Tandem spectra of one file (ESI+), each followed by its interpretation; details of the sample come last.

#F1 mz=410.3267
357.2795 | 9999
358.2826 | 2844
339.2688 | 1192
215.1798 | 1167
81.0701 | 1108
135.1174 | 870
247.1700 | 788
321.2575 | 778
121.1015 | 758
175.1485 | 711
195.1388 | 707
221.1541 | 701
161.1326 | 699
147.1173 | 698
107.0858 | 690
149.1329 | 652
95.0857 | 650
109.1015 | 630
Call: [M+NH4]+, C24H40O4, CC(CCC(=O)O)C1CCC2C3CCC4CC(O)CCC4(C)C3CC(O)C12C, Deoxycholic acid [level 2] The isomer ChenoDeoxyCholic acid (CC(CCC(=O)O)C1CCC2C3C(O)CC4CC(O)CCC4(C)C3CCC12C) fits about as well. Belongs to Lipids and lipid-like molecules > Steroids and steroid derivatives. RT 4.9 min.
Annotated peaks: 81.0701: C6H9+ | 95.0857: C7H11+ | 107.0858: C8H11+ | 109.1015: C8H13+ | 121.1015: C9H13+ | 135.1174: C10H15+ | 147.1173: C11H15+ | 149.1329: C11H17+ | 161.1326: C12H17+ | 175.1485: C13H19+ | 195.1388: C12H19O2+ | 215.1798: C16H23+ (C8H21NO4 lost) | 221.1541: C14H21O2+ (C10H23NO2 lost) | 321.2575: C24H33+ (H11NO4 lost) | 339.2688: C24H35O+ (H9NO3 lost) | 357.2795: C24H37O2+ (2 H2O + NH3 lost)

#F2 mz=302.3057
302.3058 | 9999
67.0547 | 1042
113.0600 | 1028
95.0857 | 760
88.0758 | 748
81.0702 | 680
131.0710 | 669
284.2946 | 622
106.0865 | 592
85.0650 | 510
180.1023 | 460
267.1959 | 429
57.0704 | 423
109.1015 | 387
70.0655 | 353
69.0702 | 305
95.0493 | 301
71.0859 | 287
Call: The ion is C18H40NO2+. Confidence 1.00. RT 5.0 min.
Annotated peaks: 57.0704: C4H9+ | 67.0547: C5H7+ | 69.0702: C5H9+ | 71.0859: C5H11+ | 81.0702: C6H9+ | 85.0650: C5H9O+ | 95.0857: C7H11+ | 109.1015: C8H13+ (C10H27NO2 lost) | 284.2946: C18H38NO+ (H2O lost) | 302.3058: precursor

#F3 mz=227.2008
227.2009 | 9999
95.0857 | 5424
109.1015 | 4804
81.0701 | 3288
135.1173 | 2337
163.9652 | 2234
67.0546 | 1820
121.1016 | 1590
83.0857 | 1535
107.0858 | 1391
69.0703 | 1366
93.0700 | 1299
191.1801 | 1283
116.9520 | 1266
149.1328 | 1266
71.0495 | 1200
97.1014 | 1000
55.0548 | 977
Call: The ion is C14H27O2+. Confidence 1.00. RT 5.0 min.
Annotated peaks: 55.0548: C4H7+ (C10H20O2 lost) | 67.0546: C5H7+ (C9H20O2 lost) | 69.0703: C5H9+ (C9H18O2 lost) | 71.0495: C4H7O+ (C10H20O lost) | 81.0701: C6H9+ (C8H18O2 lost) | 83.0857: C6H11+ (C8H16O2 lost) | 93.0700: C7H9+ (C7H18O2 lost) | 95.0857: C7H11+ (C7H16O2 lost) | 97.1014: C7H13+ (C7H14O2 lost) | 107.0858: C8H11+ (C6H16O2 lost) | 109.1015: C8H13+ (C6H14O2 lost) | 121.1016: C9H13+ (C5H14O2 lost) | 149.1328: C11H17+ (C3H10O2 lost) | 191.1801: C14H23+ (2 H2O lost) | 227.2009: precursor

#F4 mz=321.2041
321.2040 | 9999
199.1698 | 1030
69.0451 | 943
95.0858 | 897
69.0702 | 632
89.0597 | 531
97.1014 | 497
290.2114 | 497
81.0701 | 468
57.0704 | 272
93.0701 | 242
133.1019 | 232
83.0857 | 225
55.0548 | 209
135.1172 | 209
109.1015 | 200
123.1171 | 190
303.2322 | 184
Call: The ion is C17H30NaO4+. This ion alone may not settle the call. Confidence 0.90. RT 5.0 min.
Annotated peaks: 55.0548: C4H7+ | 57.0704: C4H9+ | 69.0702: C5H9+ | 81.0701: C6H9+ | 83.0857: C6H11+ | 93.0701: C7H9+ | 95.0858: C7H11+ | 97.1014: C7H13+ | 109.1015: C8H13+ | 123.1171: C9H15+ (C8H15NaO4 lost) | 133.1019: C10H13+ (C7H17NaO4 lost) | 135.1172: C10H15+ (C7H15NaO4 lost) | 199.1698: C12H23O2+ (C5H7NaO2 lost) | 321.2040: precursor

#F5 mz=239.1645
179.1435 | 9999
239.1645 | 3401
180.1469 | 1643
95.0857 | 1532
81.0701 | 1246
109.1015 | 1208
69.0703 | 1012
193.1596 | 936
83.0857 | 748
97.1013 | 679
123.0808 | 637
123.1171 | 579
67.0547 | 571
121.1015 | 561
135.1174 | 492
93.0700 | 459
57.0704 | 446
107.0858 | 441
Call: The ion is C14H23O3+. Confidence 1.00. RT 5.2 min.
Annotated peaks: 57.0704: C4H9+ (C10H14O3 lost) | 67.0547: C5H7+ (C9H16O3 lost) | 69.0703: C5H9+ (C9H14O3 lost) | 81.0701: C6H9+ (C8H14O3 lost) | 83.0857: C6H11+ (C8H12O3 lost) | 93.0700: C7H9+ (C7H14O3 lost) | 95.0857: C7H11+ (C7H12O3 lost) | 97.1013: C7H13+ (C7H10O3 lost) | 107.0858: C8H11+ (C6H12O3 lost) | 109.1015: C8H13+ (C6H10O3 lost) | 121.1015: C9H13+ (C5H10O3 lost) | 123.0808: C8H11O+ (C6H12O2 lost) | 123.1171: C9H15+ (C5H8O3 lost) | 135.1174: C10H15+ (C4H8O3 lost) | 179.1435: C12H19O+ (C2H4O2 lost) | 193.1596: C13H21O+ (CH2O2 lost) | 239.1645: precursor

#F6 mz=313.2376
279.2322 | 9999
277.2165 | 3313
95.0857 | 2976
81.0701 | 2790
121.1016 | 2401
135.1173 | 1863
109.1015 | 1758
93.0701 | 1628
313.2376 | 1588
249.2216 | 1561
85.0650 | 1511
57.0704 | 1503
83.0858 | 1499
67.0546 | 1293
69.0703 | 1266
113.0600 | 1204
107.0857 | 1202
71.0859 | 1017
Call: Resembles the [M+H-H2O]+ spectrum of 8-hydroxy-8-(3-octyloxiran-2-yl)octanoic acid (CCCCCCCCC1OC1C(O)CCCCCCC(=O)O, m/z 297.2424); the precursor differs by +O. 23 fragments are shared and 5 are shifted. That gives C18H33O4+. The link is tentative. RT 5.2 min.
Annotated peaks: 57.0704: C4H9+ | 67.0546: C5H7+ | 69.0703: C5H9+ | 71.0859: C5H11+ | 81.0701: C6H9+ | 83.0858: C6H11+ | 85.0650: C5H9O+ | 93.0701: C7H9+ | 95.0857: C7H11+ | 107.0857: C8H11+ | 109.1015: C8H13+ | 113.0600: C6H9O2+ | 121.1016: C9H13+ (C9H20O4 lost) | 135.1173: C10H15+ (C8H18O4 lost) | 249.2216: C17H29O+ (CH2O2 + H2O lost) | 277.2165: C18H29O2+ (2 H2O lost) | 313.2376: precursor

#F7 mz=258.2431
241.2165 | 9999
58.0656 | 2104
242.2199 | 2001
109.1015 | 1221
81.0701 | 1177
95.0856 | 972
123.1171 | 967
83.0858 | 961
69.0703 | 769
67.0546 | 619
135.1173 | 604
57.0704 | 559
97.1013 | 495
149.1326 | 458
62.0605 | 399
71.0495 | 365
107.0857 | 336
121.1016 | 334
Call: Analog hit: Heptadecanoyl Ethanolamide | CCCCCCCCCCCCCCCCC(=O)NCCO | [M+H]+ | delta -56.0626 | -C4H8. (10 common, 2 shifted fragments) So [M+H]+ of C15H31NO2. Treat the relationship as a lead only. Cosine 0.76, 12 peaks. RT 5.2 min.
Annotated peaks: 67.0546: C5H7+ (C10H25NO2 lost) | 69.0703: C5H9+ (C10H23NO2 lost) | 81.0701: C6H9+ (C9H23NO2 lost) | 83.0858: C6H11+ (C9H21NO2 lost) | 95.0856: C7H11+ (C8H21NO2 lost) | 97.1013: C7H13+ (C8H19NO2 lost) | 109.1015: C8H13+ (C7H19NO2 lost) | 123.1171: C9H15+ (C6H17NO2 lost) | 241.2165: C15H29O2+ (NH3 lost)

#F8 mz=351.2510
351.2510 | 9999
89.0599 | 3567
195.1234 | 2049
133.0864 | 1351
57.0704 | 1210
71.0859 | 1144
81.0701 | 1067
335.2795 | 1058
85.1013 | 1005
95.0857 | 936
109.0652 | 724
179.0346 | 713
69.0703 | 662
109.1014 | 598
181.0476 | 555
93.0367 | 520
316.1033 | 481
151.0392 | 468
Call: Likely formula C19H36O4 ([M+Na]+, ion C19H36NaO4+). Confidence 0.93. RT 5.2 min.
Annotated peaks: 57.0704: C4H9+ | 69.0703: C5H9+ | 71.0859: C5H11+ | 81.0701: C6H9+ | 85.1013: C6H13+ | 95.0857: C7H11+ | 109.0652: C7H9O+ | 109.1014: C8H13+ | 181.0476: C7H10NaO4+ (C12H26 lost) | 351.2510: precursor

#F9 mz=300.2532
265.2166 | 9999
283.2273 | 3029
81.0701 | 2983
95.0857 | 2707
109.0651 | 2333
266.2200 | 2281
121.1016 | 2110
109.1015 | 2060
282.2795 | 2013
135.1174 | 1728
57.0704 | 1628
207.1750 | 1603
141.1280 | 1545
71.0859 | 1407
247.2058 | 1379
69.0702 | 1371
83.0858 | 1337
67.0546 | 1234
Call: The ion is C17H34NO3+. Confidence 0.99. RT 5.2 min.
Annotated peaks: 57.0704: C4H9+ | 67.0546: C5H7+ | 69.0702: C5H9+ | 71.0859: C5H11+ | 81.0701: C6H9+ | 83.0858: C6H11+ | 95.0857: C7H11+ | 109.0651: C7H9O+ (C10H25NO2 lost) | 109.1015: C8H13+ (C9H21NO3 lost) | 121.1016: C9H13+ (C8H21NO3 lost) | 135.1174: C10H15+ (C7H19NO3 lost) | 141.1280: C9H17O+ (C8H17NO2 lost) | 207.1750: C14H23O+ (C3H11NO2 lost) | 247.2058: C17H27O+ (2 H2O + NH3 lost) | 265.2166: C17H29O2+ (H2O + NH3 lost) | 283.2273: C17H31O3+ (NH3 lost)

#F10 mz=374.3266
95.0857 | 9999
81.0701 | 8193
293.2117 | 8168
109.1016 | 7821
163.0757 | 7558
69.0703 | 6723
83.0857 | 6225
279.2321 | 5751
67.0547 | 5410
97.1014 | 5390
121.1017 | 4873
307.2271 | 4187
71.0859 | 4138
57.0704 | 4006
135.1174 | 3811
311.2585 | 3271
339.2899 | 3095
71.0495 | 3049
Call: Likely formula C21H40O4 ([M+NH4]+, ion C21H44NO4+). Confidence 0.96. RT 5.3 min.
Annotated peaks: 57.0704: C4H9+ | 67.0547: C5H7+ | 69.0703: C5H9+ | 71.0495: C4H7O+ | 71.0859: C5H11+ | 81.0701: C6H9+ | 83.0857: C6H11+ | 95.0857: C7H11+ | 97.1014: C7H13+ | 109.1016: C8H13+ | 121.1017: C9H13+ | 135.1174: C10H15+ | 279.2321: C18H31O2+ (C3H13NO2 lost) | 311.2585: C19H35O3+ (C2H9NO lost) | 339.2899: C21H39O3+ (H2O + NH3 lost)

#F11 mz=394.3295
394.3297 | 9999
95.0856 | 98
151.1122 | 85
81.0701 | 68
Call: The ion is C22H45NNaO3+. This ion alone may not settle the call. Confidence 0.97. RT 5.3 min.
Annotated peaks: 81.0701: C6H9+ | 95.0856: C7H11+ | 151.1122: C10H15O+ | 394.3297: precursor

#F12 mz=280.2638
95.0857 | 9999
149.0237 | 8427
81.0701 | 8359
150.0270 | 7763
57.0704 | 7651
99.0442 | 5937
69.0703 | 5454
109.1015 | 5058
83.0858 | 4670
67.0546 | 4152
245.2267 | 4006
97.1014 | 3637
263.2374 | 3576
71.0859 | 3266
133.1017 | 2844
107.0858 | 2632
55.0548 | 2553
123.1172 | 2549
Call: The ion is C18H34NO+. Confidence 0.97. RT 5.3 min.
Annotated peaks: 55.0548: C4H7+ | 57.0704: C4H9+ | 67.0546: C5H7+ | 69.0703: C5H9+ | 71.0859: C5H11+ | 81.0701: C6H9+ (C12H25NO lost) | 83.0858: C6H11+ (C12H23NO lost) | 95.0857: C7H11+ (C11H23NO lost) | 97.1014: C7H13+ (C11H21NO lost) | 107.0858: C8H11+ (C10H23NO lost) | 109.1015: C8H13+ (C10H21NO lost) | 123.1172: C9H15+ (C9H19NO lost) | 133.1017: C10H13+ (C8H21NO lost) | 245.2267: C18H29+ (H2O + NH3 lost) | 263.2374: C18H31O+ (NH3 lost)

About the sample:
Source: Mus musculus
MS platform: Q Exactive
Sample: time: 10 weeks; material: blood plasma
Project: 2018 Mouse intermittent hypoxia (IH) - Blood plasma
